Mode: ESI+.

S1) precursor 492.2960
71.086 9 C5H11+
81.070 7 C6H9+
93.070 7 C7H9+
95.086 7 C7H11+
97.065 9 C6H9O+
99.081 7 C6H11O+
107.049 14 C7H7O+
109.101 9 C8H13+
119.049 7 C8H7O+
123.044 9 C7H7O2+
136.076 55 C8H10NO+
139.112 53 C9H15O+
147.044 10 C9H7O2+
150.055 6 C8H8NO2+
156.139 8 C9H18NO+
165.055 32 C9H9O3+
173.118 11 C9H17O3+
182.081 19 C9H12NO3+
274.180 24 C17H24NO2+
293.211 23 C18H29O3+
302.175 38 C18H24NO3+
320.186 100 C18H26NO4+
321.189 13
336.181 9 C18H26NO5+
392.207 8 C21H30NO6+
428.279 6 C26H38NO4+ (loss of CH2O2 + H2O)
474.286 33 C27H40NO6+ (loss of H2O)
492.296 14 precursor
-> The ion is C27H42NO7+. Confidence 0.98. RT 4.5 min.

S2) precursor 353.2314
67.054 27 C5H7+
69.070 35 C5H9+
79.054 27 C6H7+
81.070 57 C6H9+
85.065 24
93.070 46 C7H9+
95.086 54 C7H11+
105.070 35 C8H9+
107.086 41 C8H11+
109.101 28 C8H13+
119.086 42 C9H11+
121.101 59
131.086 35 C10H11+
133.101 57 C10H13+
135.117 30 C10H15+
145.101 36 C11H13+
147.117 45 C11H15+
149.096 27 C10H13O+
159.117 29 C12H15+
161.060 50
161.133 31 C12H17+
162.064 30
173.133 27 C13H17+
239.180 38 C18H23+
257.190 31 C18H25O+ (loss of C2H8O4)
275.201 100 C18H27O2+ (loss of C2H6O3)
293.211 26 C18H29O3+ (loss of C2H4O2)
317.080 54
-> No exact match. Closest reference: FA 18:2;O3 ([M+H-H2O]+ 311.2217), shifted by +42.0106 (+C2H2O). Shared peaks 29, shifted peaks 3. Ion formula C20H33O5+. Probably an acetyl group added; the site is not known. The scaffold is a hypothesis. RT 4.5 min.

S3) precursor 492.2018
139.112 13 C9H15O+
145.065 14 C10H9O+
147.080 15 C10H11O+
161.096 35 C11H13O+
189.091 18 C12H13O2+
207.101 19 C12H15O3+
234.091 11 C16H12NO+
250.086 54 C16H12NO2+
252.065 41 C15H10NO3+
260.071 34 C17H10NO2+
262.086 100 C17H12NO2+
263.089 10
268.097 21 C16H14NO3+
270.076 59 C15H12NO4+
278.081 96 C17H12NO3+
279.084 12
280.097 46 C17H14NO3+
296.092 23 C17H14NO4+
306.112 19 C19H16NO3+
420.159 57 C28H22NO3+ (loss of H8O4)
421.163 10
438.170 98 C28H24NO4+ (loss of 3 H2O)
439.173 18
456.180 53 C28H26NO5+ (loss of 2 H2O)
457.179 10
474.191 93 C28H28NO6+ (loss of H2O)
475.193 16
492.200 19 precursor
-> The ion is C28H30NO7+. Confidence 0.94. RT 4.6 min.

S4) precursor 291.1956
79.054 19 C6H7+
81.070 43 C6H9+
85.065 18
91.054 20 C7H7+
93.070 27 C7H9+
95.086 19 C7H11+
105.070 32 C8H9+
109.065 24
117.070 25 C9H9+
119.086 43 C9H11+
121.101 21
131.086 52 C10H11+
133.101 29 C10H13+
137.060 23 C8H9O2+
145.101 49 C11H13+
157.101 26 C12H13+
159.117 49 C12H15+
161.132 55 C12H17+
171.117 28 C13H15+
173.132 19 C13H17+
197.133 25
213.164 19 C16H21+ (loss of C2H6O3)
215.143 21
233.154 43
237.164 38 C18H21+ (loss of 3 H2O)
255.174 47 C18H23O+ (loss of 2 H2O)
273.185 100 C18H25O2+ (loss of H2O)
291.196 47 precursor
-> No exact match. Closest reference: 4-hydroxy-6-[2-(2-methyl-1,2,4a,5,6,7,8,8a-octahydronaphthalen-1-yl)ethyl]oxan-2-one, CC1C=CC2CCCCC2C1CCC1CC(O)CC(=O)O1 ([M+H]+ 293.2111), shifted by -2.0157 (-H2). (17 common, 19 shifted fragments) Likely C18H26O3, observed as [M+H]+. Reads as two fewer hydrogens (one more ring or double bond). The scaffold is a hypothesis. RT 4.6 min.

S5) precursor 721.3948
95.086 7 C7H11+
123.044 17 C7H7O2+
141.055 7 C7H9O3+
145.101 5 C11H13+
147.117 6 C11H15+
168.102 8
175.148 6 C13H19+
203.105 14
203.143 12 C14H19O+
221.118 6 C13H17O3+
221.153 9 C14H21O2+
261.146 10
279.174 6 C20H23O+
297.185 14 C20H25O2+
307.169 9 C21H23O2+
315.195 16 C20H27O3+
325.180 23 C21H25O3+
343.151 42
343.191 61 C21H27O4+
344.155 6
344.194 8
345.167 8
354.168 5
361.201 100 C21H29O5+
362.195 45
401.192 87
402.196 16
445.069 7
-> The ion is C42H57O10+. Class: Prenol lipids. Confidence 0.99. RT 4.7 min.

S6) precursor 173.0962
67.054 13 C5H7+
79.054 5 C6H7+ (loss of C6H6O)
86.096 7
107.049 6 C7H7O+ (loss of C5H6)
109.101 22
116.071 5
117.020 6
117.070 12 C9H9+ (loss of C3H4O)
128.107 3
131.049 9 C9H7O+ (loss of C3H6)
131.086 5 C10H11+ (loss of C2H2O)
140.036 3
144.057 26 C10H8O+•
144.089 4
145.065 98 C10H9O+ (loss of C2H4)
145.101 16 C11H13+ (loss of CO)
146.068 7
155.086 5 C12H11+ (loss of H2O)
158.073 10 C11H10O+•
173.096 100 precursor
-> The ion is C12H13O+. Confidence 1.00. RT 4.7 min.

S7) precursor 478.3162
71.086 7 C5H11+
97.101 7 C7H13+
99.080 7
120.081 93 C8H10N+
121.084 5
125.096 9
131.049 3 C9H7O+
135.044 4
149.060 4 C9H9O2+
166.086 100 C9H12NO2+
167.090 5
189.112 8
288.196 19
478.323 4
-> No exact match. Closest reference: 3-hydroxyhexadecanoyl phenylalanine, CCCCCCCCCCCCCC(O)CC(=O)NC(Cc1ccccc1)C(=O)O ([M+H]+ 420.3108), shifted by +58.0055 (+C2H2O2). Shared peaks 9, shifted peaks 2. Ion C27H44NO6+, neutral C27H43NO6. Treat the relationship as a lead only. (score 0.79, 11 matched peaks). RT 4.7 min.

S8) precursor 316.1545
86.096 6 C5H12N+
97.065 4
142.159 14
143.163 12
149.060 100 C9H9O2+
150.064 5
154.086 9 C8H12NO2+
156.102 6 C8H14NO2+
161.060 63 C10H9O2+
162.063 4
163.112 4
168.102 49 C9H14NO2+
175.075 4
185.060 51 C12H9O2+
186.063 4
270.149 5 C17H20NO2+ (loss of CH2O2)
274.144 6 C16H20NO3+ (loss of C2H2O)
276.121 4
280.133 5 C18H18NO2+ (loss of 2 H2O)
298.144 28 C18H20NO3+ (loss of H2O)
316.154 83 precursor
-> Ion C18H22NO4+, likely [M+H]+ of C18H21NO4; structure open. Confidence 0.85. RT 4.8 min.

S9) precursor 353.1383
67.054 5 C5H7+
75.044 6 C3H7O2+
81.070 7 C6H9+
95.086 8 C7H11+
99.080 6 C6H11O+
107.049 13 C7H7O+
109.101 5 C8H13+
131.049 62 C9H7O+
133.065 8 C9H9O+
135.044 18 C8H7O2+
145.065 17 C10H9O+
147.044 24 C9H7O2+
149.060 100 C9H9O2+
150.063 5
151.112 22 C10H15O+
159.080 11 C11H11O+
177.127 5
187.075 55 C12H11O2+
233.096 6 C17H13O+
237.091 14 C16H13O2+
251.107 8 C17H15O2+
261.091 17 C18H13O2+ (loss of C3H8O3)
275.201 7
279.102 65 C18H15O3+ (loss of C3H6O2)
280.105 8
293.211 33
335.128 9 C21H19O4+ (loss of H2O)
353.138 10 precursor
-> The ion is C21H21O5+. Confidence 0.99. RT 4.9 min.

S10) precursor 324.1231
81.070 7 C6H9+
85.065 3
93.070 3
95.086 6 C7H11+
99.080 6 C6H11O+
109.065 7 C7H9O+
119.086 3
120.044 6 C7H6NO+
137.060 12 C8H9O2+
138.055 4
159.080 14 C11H11O+
161.096 3
187.075 100 C12H11O2+
188.079 6
211.075 3
260.107 6 C18H14NO+ (loss of CH2O2 + H2O)
266.081 11 C16H12NO3+ (loss of C3H6O)
288.102 10 C19H14NO2+ (loss of 2 H2O)
306.112 21 C19H16NO3+ (loss of H2O)
307.191 11
324.123 6 precursor
-> The ion is C19H18NO4+. Confidence 0.97. RT 4.9 min.

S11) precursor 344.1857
138.091 3 C8H12NO+
145.065 2 C10H9O+
145.101 3 C11H13+
147.081 2 C10H11O+
147.117 2 C11H15+
150.091 2 C9H12NO+
161.096 3 C11H13O+
187.148 2 C14H19+
189.091 2 C12H13O2+
200.071 2 C12H10NO2+
213.092 2 C14H13O2+
213.127 2 C15H17O+
240.232 5
242.117 2 C15H16NO2+
254.118 5 C16H16NO2+ (loss of C4H10O2)
256.133 6 C16H18NO2+ (loss of C4H8O2)
270.113 2 C16H16NO3+ (loss of C4H10O)
270.149 2 C17H20NO2+ (loss of C3H6O2)
280.264 2
283.170 6 C19H23O2+ (loss of CH3NO2)
284.165 2 C18H22NO2+ (loss of C2H4O2)
287.164 4 C18H23O3+ (loss of C2H3NO)
301.180 3 C19H25O3+ (loss of HNCO)
303.157 7
308.164 4 C20H22NO2+ (loss of 2 H2O)
326.175 12 C20H24NO3+ (loss of H2O)
327.193 2
344.186 100 precursor
-> The ion is C20H26NO4+. Confidence 0.99. RT 5.1 min.

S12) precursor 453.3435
70.065 17 C4H8N+
81.070 8 C6H9+
93.070 5 C7H9+
95.086 7 C7H11+
99.080 5 C6H11O+
107.086 6 C8H11+
109.101 8 C8H13+
112.087 9 C5H10N3+
115.087 9 C5H11N2O+
116.071 14 C5H10NO2+
121.101 6
123.117 7 C9H15+
145.101 5 C11H13+
158.093 25 C6H12N3O2+
173.133 5 C13H17+
175.119 19 C6H15N4O2+
223.112 7 C16H15O+
281.154 8
299.164 7
371.221 9
407.258 6
409.237 23
410.240 5
418.306 6 C24H40N3O3+ (loss of H2O + NH3)
435.254 8
435.333 100 C24H43N4O3+ (loss of H2O)
436.336 17
453.343 32 precursor
-> Ion C24H45N4O4+, likely [M+H]+ of C24H44N4O4; structure open. Confidence 0.92. RT 5.2 min.

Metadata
Organism: Alternaria
Instrument: Q Exactive
Time: 3 weeks
Method: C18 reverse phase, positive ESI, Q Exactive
Material: fungal culture extract
Extract: ethyl acetate
Title: Chemical and Genetic Fungal Diversity
MassIVE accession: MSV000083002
